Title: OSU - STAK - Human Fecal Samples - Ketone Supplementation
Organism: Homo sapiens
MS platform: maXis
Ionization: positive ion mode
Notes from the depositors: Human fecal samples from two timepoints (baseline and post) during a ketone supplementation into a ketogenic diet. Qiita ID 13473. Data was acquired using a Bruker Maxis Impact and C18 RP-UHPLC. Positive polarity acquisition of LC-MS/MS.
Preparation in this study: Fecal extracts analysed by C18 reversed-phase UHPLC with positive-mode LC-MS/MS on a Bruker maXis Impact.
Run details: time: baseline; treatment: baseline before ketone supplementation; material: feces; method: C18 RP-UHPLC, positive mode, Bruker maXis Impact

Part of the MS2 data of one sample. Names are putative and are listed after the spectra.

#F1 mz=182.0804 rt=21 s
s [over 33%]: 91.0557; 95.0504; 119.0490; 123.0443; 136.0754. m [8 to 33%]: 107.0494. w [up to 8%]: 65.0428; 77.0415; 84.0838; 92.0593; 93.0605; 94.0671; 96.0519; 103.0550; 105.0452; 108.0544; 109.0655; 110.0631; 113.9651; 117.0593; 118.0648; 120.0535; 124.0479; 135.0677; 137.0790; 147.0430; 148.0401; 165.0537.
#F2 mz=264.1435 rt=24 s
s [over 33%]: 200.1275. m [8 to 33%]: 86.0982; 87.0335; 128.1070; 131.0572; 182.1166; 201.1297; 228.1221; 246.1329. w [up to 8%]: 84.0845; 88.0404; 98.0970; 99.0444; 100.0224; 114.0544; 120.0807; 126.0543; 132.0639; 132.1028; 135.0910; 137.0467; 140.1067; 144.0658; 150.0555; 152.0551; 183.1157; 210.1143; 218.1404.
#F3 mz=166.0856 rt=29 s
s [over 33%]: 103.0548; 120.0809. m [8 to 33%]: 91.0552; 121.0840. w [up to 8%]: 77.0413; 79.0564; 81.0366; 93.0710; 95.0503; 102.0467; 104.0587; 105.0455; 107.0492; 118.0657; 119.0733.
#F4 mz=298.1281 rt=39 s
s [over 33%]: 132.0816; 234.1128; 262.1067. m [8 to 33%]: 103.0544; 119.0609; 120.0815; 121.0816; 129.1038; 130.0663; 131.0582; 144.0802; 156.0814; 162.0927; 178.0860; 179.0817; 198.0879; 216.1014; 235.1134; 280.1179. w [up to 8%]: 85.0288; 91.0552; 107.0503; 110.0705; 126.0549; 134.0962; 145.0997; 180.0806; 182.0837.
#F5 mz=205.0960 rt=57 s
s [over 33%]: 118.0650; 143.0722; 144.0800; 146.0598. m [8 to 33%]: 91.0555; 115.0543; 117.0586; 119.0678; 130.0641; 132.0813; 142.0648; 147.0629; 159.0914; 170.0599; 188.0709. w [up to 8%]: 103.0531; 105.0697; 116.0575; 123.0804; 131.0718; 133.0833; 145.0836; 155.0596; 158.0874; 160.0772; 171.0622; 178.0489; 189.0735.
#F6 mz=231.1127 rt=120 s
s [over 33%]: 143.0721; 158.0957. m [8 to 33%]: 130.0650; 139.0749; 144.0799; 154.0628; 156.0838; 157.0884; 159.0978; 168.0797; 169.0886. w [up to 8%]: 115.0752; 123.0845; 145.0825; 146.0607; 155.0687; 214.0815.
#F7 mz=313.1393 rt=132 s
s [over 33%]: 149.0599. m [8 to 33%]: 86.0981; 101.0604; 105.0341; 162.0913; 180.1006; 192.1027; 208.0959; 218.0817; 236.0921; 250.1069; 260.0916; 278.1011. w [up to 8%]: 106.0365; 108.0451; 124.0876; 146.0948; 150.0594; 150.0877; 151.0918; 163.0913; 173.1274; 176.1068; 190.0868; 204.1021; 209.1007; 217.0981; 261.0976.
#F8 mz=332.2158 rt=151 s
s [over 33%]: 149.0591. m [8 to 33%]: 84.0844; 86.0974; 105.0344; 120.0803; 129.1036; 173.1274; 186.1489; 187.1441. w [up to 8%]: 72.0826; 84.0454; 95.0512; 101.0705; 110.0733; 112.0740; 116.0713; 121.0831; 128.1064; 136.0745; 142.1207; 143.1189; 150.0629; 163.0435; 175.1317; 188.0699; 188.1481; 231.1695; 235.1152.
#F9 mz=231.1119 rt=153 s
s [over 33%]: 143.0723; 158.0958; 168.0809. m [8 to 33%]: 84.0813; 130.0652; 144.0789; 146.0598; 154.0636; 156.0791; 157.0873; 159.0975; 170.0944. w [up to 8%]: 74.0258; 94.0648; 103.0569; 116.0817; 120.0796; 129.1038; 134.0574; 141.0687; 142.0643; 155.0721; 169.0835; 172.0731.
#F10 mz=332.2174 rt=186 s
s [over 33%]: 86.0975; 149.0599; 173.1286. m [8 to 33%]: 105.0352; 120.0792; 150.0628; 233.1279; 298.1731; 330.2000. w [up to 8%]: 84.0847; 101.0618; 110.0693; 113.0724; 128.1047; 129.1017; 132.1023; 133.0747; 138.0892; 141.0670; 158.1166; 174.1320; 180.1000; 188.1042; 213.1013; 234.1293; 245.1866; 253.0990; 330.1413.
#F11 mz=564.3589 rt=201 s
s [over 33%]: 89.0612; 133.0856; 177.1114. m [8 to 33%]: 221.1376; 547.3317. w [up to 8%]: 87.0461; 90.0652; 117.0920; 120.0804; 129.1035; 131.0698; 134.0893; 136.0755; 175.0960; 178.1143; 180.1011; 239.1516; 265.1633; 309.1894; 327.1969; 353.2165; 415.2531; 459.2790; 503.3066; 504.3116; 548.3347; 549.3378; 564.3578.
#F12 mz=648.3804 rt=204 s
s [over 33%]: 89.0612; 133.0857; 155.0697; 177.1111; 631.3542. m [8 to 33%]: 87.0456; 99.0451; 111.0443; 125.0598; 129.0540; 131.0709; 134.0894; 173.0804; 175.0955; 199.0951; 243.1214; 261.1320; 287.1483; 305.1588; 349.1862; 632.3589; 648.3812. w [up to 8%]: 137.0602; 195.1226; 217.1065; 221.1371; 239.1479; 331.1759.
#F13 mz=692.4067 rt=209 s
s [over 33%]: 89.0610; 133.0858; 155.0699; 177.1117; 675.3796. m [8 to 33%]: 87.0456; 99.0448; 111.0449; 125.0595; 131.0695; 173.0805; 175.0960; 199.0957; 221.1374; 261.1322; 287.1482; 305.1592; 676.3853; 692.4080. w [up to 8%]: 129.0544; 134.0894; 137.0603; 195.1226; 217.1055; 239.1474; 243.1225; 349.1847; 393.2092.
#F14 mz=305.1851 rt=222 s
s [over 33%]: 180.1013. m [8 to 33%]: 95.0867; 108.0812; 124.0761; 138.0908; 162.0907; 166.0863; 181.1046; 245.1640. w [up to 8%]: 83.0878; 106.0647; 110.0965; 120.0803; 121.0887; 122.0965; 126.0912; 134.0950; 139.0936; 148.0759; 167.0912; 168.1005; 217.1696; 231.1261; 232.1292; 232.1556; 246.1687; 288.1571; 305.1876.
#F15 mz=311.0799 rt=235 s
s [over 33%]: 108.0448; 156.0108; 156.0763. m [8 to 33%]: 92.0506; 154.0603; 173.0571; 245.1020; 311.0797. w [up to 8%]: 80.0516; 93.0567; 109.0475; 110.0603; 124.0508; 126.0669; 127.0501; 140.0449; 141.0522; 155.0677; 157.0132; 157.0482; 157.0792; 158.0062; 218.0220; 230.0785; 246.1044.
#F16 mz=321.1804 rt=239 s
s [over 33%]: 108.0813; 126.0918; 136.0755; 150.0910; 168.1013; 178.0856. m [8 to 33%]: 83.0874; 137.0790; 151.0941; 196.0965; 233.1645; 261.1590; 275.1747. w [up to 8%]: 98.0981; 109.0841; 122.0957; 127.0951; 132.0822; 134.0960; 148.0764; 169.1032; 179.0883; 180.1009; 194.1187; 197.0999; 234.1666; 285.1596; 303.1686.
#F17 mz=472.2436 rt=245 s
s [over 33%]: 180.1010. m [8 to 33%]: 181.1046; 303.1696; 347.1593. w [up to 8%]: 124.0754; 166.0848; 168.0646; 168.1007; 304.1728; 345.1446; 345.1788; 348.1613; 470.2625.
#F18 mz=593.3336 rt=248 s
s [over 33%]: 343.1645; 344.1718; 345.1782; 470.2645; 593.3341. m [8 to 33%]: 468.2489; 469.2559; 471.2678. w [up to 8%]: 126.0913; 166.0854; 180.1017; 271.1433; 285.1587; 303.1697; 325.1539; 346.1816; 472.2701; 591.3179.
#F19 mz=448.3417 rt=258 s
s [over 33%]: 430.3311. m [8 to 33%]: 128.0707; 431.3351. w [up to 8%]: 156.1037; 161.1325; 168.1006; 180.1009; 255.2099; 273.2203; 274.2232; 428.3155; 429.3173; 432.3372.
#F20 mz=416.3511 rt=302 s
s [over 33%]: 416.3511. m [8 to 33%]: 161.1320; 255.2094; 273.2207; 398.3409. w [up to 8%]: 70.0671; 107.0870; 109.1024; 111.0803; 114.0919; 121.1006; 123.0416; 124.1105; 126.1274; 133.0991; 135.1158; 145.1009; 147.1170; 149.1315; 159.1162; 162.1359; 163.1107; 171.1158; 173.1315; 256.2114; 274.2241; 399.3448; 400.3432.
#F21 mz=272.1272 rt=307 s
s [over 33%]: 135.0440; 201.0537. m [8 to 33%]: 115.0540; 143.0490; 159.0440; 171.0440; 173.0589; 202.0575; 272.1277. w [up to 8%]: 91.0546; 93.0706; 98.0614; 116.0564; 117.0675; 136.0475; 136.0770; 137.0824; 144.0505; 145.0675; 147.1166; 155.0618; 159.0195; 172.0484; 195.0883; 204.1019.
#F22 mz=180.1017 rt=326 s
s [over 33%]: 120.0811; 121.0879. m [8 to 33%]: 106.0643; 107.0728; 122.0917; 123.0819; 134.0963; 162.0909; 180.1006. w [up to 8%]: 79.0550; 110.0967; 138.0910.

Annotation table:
F1 (182.0804): [M+H]+ of Tyrosine (C9H11NO3); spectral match. NC(Cc1ccc(O)cc1)C(=O)O. (Organic acids and derivatives > Carboxylic acids and derivatives).
Annotated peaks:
  165.0537 = C9H9O3+ loss of NH3
  147.0430 = C9H7O2+ loss of H2O + NH3
  136.0754 = C8H10NO+ tyrosine immonium
  123.0443 = C7H7O2+ loss of C2H5NO
  119.0490 = C8H7O+ loss of CH5NO2
  118.0648 = C8H8N+ loss of CH2O2 + H2O
  109.0655 = C7H9O+ (*Cc1ccc(O)cc1)
  107.0494 = C7H7O+ hydroxybenzyl
  103.0550 = C8H7+ loss of CH5NO3
F2 (264.1435): Ion C11H22NO6+, likely [M+H]+ of C11H21NO6; structure open. Class: Carboxylic acids and derivatives.
Candidates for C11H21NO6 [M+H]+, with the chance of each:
  CC(C)CC(NCC(=O)C(O)C(O)CO)C(=O)O 19%
  CC(C)CC(NCC1(O)OCC(O)C1O)C(=O)O (in silico) 16%
  none of these 65%
Annotated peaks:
  246.1329 = C11H20NO5+ loss of H2O
  228.1221 = C11H18NO4+ loss of 2 H2O
  200.1275 = C10H18NO3+ loss of CH2O2 + H2O
  182.1166 = C10H16NO2+ loss of CH6O4
  152.0551 = C4H10NO5+ loss of C7H12O
  144.0658 = C6H10NO3+ loss of C5H12O3
  128.1070 = C7H14NO+ loss of C4H8O5
  114.0544 = C5H8NO2+ loss of C6H14O4
  98.0970 = C6H12N+ loss of C5H10O6
F3 (166.0856): [M+H]+, C9H11NO2, NC(Cc1ccccc1)C(=O)O, Phenylalanine [level 2]. Class: Organic acids and derivatives / Carboxylic acids and derivatives.
Annotated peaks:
  120.0809 = C8H10N+ phenylalanine immonium
  103.0548 = C8H7+ loss of CH5NO2
F4 (298.1281): Ion C14H20NO6+, likely [M+H]+ of C14H19NO6; structure open. Class: Carboxylic acids and derivatives.
Candidates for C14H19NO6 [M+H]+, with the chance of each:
  O=C(O)C(Cc1ccccc1)NCC1(O)OCC(O)C1O 28%
  O=CC(NC(Cc1ccccc1)C(=O)O)C(O)C(O)CO (in silico) 5%
  O=C(O)C(Cc1ccccc1)N=CC(O)C(O)C(O)CO (in silico) 3%
  none of these 64%
Annotated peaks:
  280.1179 = C14H18NO5+ loss of H2O
  262.1067 = C14H16NO4+ loss of 2 H2O
  234.1128 = C13H16NO3+ loss of CH2O2 + H2O
  216.1014 = C13H14NO2+ loss of CH6O4
  198.0879 = C10H14O4+•
  180.0806 = C13H10N+ loss of CH10O6
  178.0860 = C10H12NO2+ loss of C4H8O4
  156.0814 = C11H10N+ loss of C3H10O6
  144.0802 = C10H10N+ loss of C4H10O6
  134.0962 = C9H12N+ loss of C5H8O6
  126.0549 = C6H8NO2+ loss of C8H12O4
  120.0815 = C8H10N+ loss of C6H10O6
  103.0544 = C8H7+ loss of C6H13NO6
  85.0288 = C4H5O2+
F5 (205.0960): Tryptophan, C11H12N2O2, [M+H]+, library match (level 2). SMILES NC(Cc1c[nH]c2ccccc12)C(=O)O. Compound class: Organoheterocyclic compounds > Indoles and derivatives.
Annotated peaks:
  188.0709 = C11H10NO2+ loss of NH3
  170.0599 = C11H8NO+ loss of H2O + NH3
  159.0914 = C10H11N2+ tryptophan immonium
  146.0598 = C9H8NO+ loss of C2H5NO
  144.0800 = C10H10N+ loss of CH3NO2
  143.0722 = C10H9N+•
  142.0648 = C10H8N+ loss of CH5NO2
  132.0813 = C9H10N+ (*Cc1c[nH]c2ccccc12)
  130.0641 = C9H8N+ indolylmethyl (quinolinium)
  118.0650 = C8H8N+ (*c1c[nH]c2ccccc12)
  115.0543 = C9H7+ loss of C2H6N2O2
F6 (231.1127): Formula C13H14N2O2, ion [M+H]+. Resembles Tetrahydroharman-3-carboxylic acid (CC1NC(C(=O)O)Cc2c1[nH]c1ccccc21) but not peak for peak; possibly an isomer. Class: Alkaloids and derivatives / Harmala alkaloids.
Annotated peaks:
  169.0886 = C12H11N+•
  168.0797 = C12H10N+ loss of CH5NO2
  158.0957 = C11H12N+ loss of C2H3NO2
  157.0884 = C11H11N+•
  146.0607 = C9H8NO+ loss of C4H7NO
  144.0799 = C10H10N+ loss of C3H5NO2
  143.0721 = C10H9N+•
  130.0650 = C9H8N+ loss of C4H7NO2
F7 (313.1393): No annotation.
F8 (332.2158): Ion C15H30N3O5+, likely [M+H]+ of C15H29N3O5; structure open.
Candidates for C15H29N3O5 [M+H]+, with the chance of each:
  Thr-Val-Ile, CCC(C)C(NC(=O)C(NC(=O)C(N)C(C)O)C(C)C)C(=O)O 9%
  Thr-Val-Leu, CC(C)CC(NC(=O)C(NC(=O)C(N)C(C)O)C(C)C)C(=O)O 4%
  none of these 87%
Annotated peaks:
  231.1695 = C11H23N2O3+ loss of C4H7NO2
  187.1441 = C9H19N2O2+ loss of C6H11NO3
  186.1489 = C10H20NO2+ loss of C5H10N2O3
  173.1274 = C8H17N2O2+ loss of C7H13NO3
  149.0591 = C9H9O2+ loss of C6H21N3O3
  128.1064 = C7H14NO+
  120.0803 = C8H10N+
  116.0713 = C5H10NO2+
  101.0705 = C4H9N2O+
F9 (231.1119): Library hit: Tetrahydroharman-3-carboxylic acid; C13H14N2O2; [M+H]+; CC1NC(C(=O)O)Cc2c1[nH]c1ccccc21. Compound class: Harmala alkaloids.
Annotated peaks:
  168.0809 = C12H10N+ loss of CH5NO2
  158.0958 = C11H12N+ loss of C2H3NO2
  146.0598 = C9H8NO+ loss of C4H7NO
  143.0723 = C10H9N+•
  142.0643 = C10H8N+ loss of C3H7NO2
  130.0652 = C9H8N+ indolylmethyl (quinolinium)
F10 (332.2174): Unassigned.
F11 (564.3589): Putatively dodecaethylene glycol (C24H50O13, [M+NH4]+): C(COCCOCCO)OCCOCCOCCOCCOCCOCCOCCOCCOCCO. Belongs to Organooxygen compounds.
Annotated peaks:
  564.3578 = C24H54NO13+ (precursor)
  547.3317 = C24H51O13+ loss of NH3
  503.3066 = C22H47O12+ (*OCCOCCOCCOCCOCCOCCOCCOCCOCCOCCOCCO)
  309.1894 = C14H29O7+ (*CCOCCOCCOCCOCCOCCOCCO)
  265.1633 = C12H25O6+ (*CCOCCOCCOCCOCCOCCO)
  221.1376 = C10H21O5+ (*CCOCCOCCOCCOCCO)
  177.1114 = C8H17O4+ (*CCOCCOCCOCCO)
  175.0960 = C8H15O4+
  133.0856 = C6H13O3+ (*CCOCCOCCO)
  131.0698 = C6H11O3+
F12 (648.3804): Ion C28H58NO15+, likely [M+NH4]+ of C28H54O15; structure open.
Candidates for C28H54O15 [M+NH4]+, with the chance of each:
  OCCOCCOCCOCCOCCOCCOC1COC2C(OCCOCCOCCOCCOCCO)COC12 (in silico) 8%
  O=C(O)CCCCC(=O)OCCOCCOCCOCCOCCOCCOCCOCCOCCOCCOCCO 5%
  none of these 87%
Annotated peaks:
  648.3812 = C28H58NO15+ (precursor)
  631.3542 = C28H55O15+ loss of NH3
  349.1862 = C16H29O8+
  331.1759 = C16H27O7+
  305.1588 = C14H25O7+
  287.1483 = C14H23O6+
  261.1320 = C12H21O6+
  243.1214 = C12H19O5+
  239.1479 = C10H23O6+
  221.1371 = C10H21O5+
  217.1065 = C10H17O5+
  195.1226 = C8H19O5+
  177.1111 = C8H17O4+
  175.0955 = C8H15O4+
  173.0804 = C8H13O4+
  155.0697 = C8H11O3+
  137.0602 = C8H9O2+
  133.0857 = C6H13O3+
  131.0709 = C6H11O3+
  129.0540 = C6H9O3+
  125.0598 = C7H9O2+
  111.0443 = C6H7O2+
F13 (692.4067): Ion C30H62NO16+, likely [M+NH4]+ of C30H58O16; structure open.
Annotated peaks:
  692.4080 = C30H62NO16+ (precursor)
  675.3796 = C30H59O16+ loss of NH3
  349.1847 = C16H29O8+
  305.1592 = C14H25O7+
  287.1482 = C14H23O6+
  261.1322 = C12H21O6+
  243.1225 = C12H19O5+
  221.1374 = C10H21O5+
  199.0957 = C10H15O4+
  195.1226 = C8H19O5+
  177.1117 = C8H17O4+
  175.0960 = C8H15O4+
  173.0805 = C8H13O4+
  155.0699 = C8H11O3+
  137.0603 = C8H9O2+
  133.0858 = C6H13O3+
  131.0695 = C6H11O3+
  129.0544 = C6H9O3+
  125.0595 = C7H9O2+
  99.0448 = C5H7O2+
F14 (305.1851): Ion formula C17H25N2O3+; adduct and structure open.
Annotated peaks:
  305.1876 = C17H25N2O3+ (precursor)
  245.1640 = C15H21N2O+ loss of C2H4O2
  166.0863 = C9H12NO2+ loss of C8H13NO
  162.0907 = C10H12NO+ loss of C7H13NO2
  138.0908 = C8H12NO+ loss of C9H13NO2
  124.0761 = C7H10NO+ loss of C10H15NO2
  120.0803 = C8H10N+ loss of C9H15NO3
  108.0812 = C7H10N+ loss of C10H15NO3
F15 (311.0799): Ion formula C12H15N4O4S+; adduct and structure open. Class: Benzene and substituted derivatives.
Annotated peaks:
  311.0797 = C12H15N4O4S+ (precursor)
  245.1020 = C12H13N4O2+ loss of H2O2S
  218.0220 = C6H8N3O4S+ loss of C6H7N
  156.0763 = C6H10N3O2+ loss of C6H5NO2S
  156.0108 = C6H6NO2S+ loss of C6H9N3O2
  154.0603 = C6H8N3O2+ loss of C6H7NO2S
  127.0501 = C5H7N2O2+ loss of C7H8N2O2S
  108.0448 = C6H6NO+
F16 (321.1804): Ion C17H25N2O4+, likely [M+H]+ of C17H24N2O4; structure open.
Annotated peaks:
  275.1747 = C16H23N2O2+ loss of CH2O2
  261.1590 = C15H21N2O2+ loss of C2H4O2
  233.1645 = C14H21N2O+ loss of C3H4O3
  196.0965 = C10H14NO3+ loss of C7H11NO
  178.0856 = C10H12NO2+ loss of C7H13NO2
  168.1013 = C9H14NO2+ loss of C8H11NO2
  150.0910 = C9H12NO+ loss of C8H13NO3
  136.0755 = C8H10NO+ loss of C9H15NO3
  134.0960 = C9H12N+ loss of C8H13NO4
  126.0918 = C7H12NO+ loss of C10H13NO3
  108.0813 = C7H10N+
F17 (472.2436): Not annotated.
F18 (593.3336): Ion C33H45N4O6+, likely [M+H]+ of C33H44N4O6; structure open. Class: Tetrapyrroles and derivatives.
Candidates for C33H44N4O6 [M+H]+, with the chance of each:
  Urobilinogen, CCC1=C(C)C(Cc2[nH]c(Cc3[nH]c(CC4NC(=O)C(C)=C4CC)c(C)c3CCC(=O)O)c(CCC(=O)O)c2C)NC1=O 49%
  CCC1=C(C)C(Cc2[nH]c(Cc3[nH]c(CC4NC(=O)C(CC)=C4C)c(C)c3CCC(=O)O)c(CCC(=O)O)c2C)NC1=O 3%
  CCC=C(C)C(Cc1[nH]c(C=C2N=C(CC3NC(=O)C(C)=C3CC)C(C)=C2CCC(=O)O)c(CCC(=O)O)c1C)NC=O 3%
  none of these 45%
Annotated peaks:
  593.3341 = C33H45N4O6+ (precursor)
  470.2645 = C26H36N3O5+ loss of C7H9NO
  468.2489 = C26H34N3O5+ loss of C7H11NO
  344.1718 = C19H24N2O4+•
  343.1645 = C19H23N2O4+
F19 (448.3417): Ion formula C27H46NO4+; adduct and structure open. Class: Steroids and steroid derivatives.
Annotated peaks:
  430.3311 = C27H44NO3+ loss of H2O
  273.2203 = C19H29O+ loss of C8H17NO3
  128.0707 = C6H10NO2+
F20 (416.3511): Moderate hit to Tomatidine, CC1CCC2(NC1)OC1CC3C4CCC5CC(O)CCC5(C)C4CCC3(C)C1C2C; C27H45NO2 as [M+H]+. The formula is firmer than the structure. (Lipids and lipid-like molecules > Steroids and steroid derivatives).
Annotated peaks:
  416.3511 = C27H46NO2+ (precursor)
  398.3409 = C27H44NO+ loss of H2O
  273.2207 = C19H29O+ loss of C8H17NO
  255.2094 = C19H27+ loss of C8H19NO2
  161.1320 = C12H17+
  159.1162 = C12H15+
  147.1170 = C11H15+
  145.1009 = C11H13+
  135.1158 = C10H15+
  126.1274 = C8H16N+
  114.0919 = C6H12NO+
F21 (272.1272): [M+H]+, C16H17NO3, O1COc2ccc(C=CC=CC(=O)N3CCCC3)cc21, Piperyline [level 2]. Belongs to Organoheterocyclic compounds > Benzodioxoles.
Annotated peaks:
  272.1277 = C16H18NO3+ (precursor)
  201.0537 = C12H9O3+ (*C(=O)C=CC=Cc1ccc2c(c1)OCO2)
  173.0589 = C11H9O2+ (*C=CC=Cc1ccc2c(c1)OCO2)
  171.0440 = C11H7O2+ loss of C5H11NO
  159.0440 = C10H7O2+ loss of C6H11NO
  143.0490 = C10H7O+ loss of C6H11NO2
  135.0440 = C8H7O2+ loss of C8H11NO
  115.0540 = C9H7+ loss of C7H11NO3
F22 (180.1017): Ion formula C10H14NO2+; adduct and structure open. Class: Pyridines and derivatives.
Annotated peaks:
  162.0909 = C10H12NO+ loss of H2O
  138.0910 = C8H12NO+ loss of C2H2O
  134.0963 = C9H12N+ loss of CH2O2
  121.0879 = C8H11N+•
  120.0811 = C8H10N+ loss of C2H4O2
  110.0967 = C7H12N+ loss of C3H2O2
  107.0728 = C7H9N+•
  106.0643 = C7H8N+ loss of C3H6O2
  79.0550 = C6H7+ loss of C4H7NO2
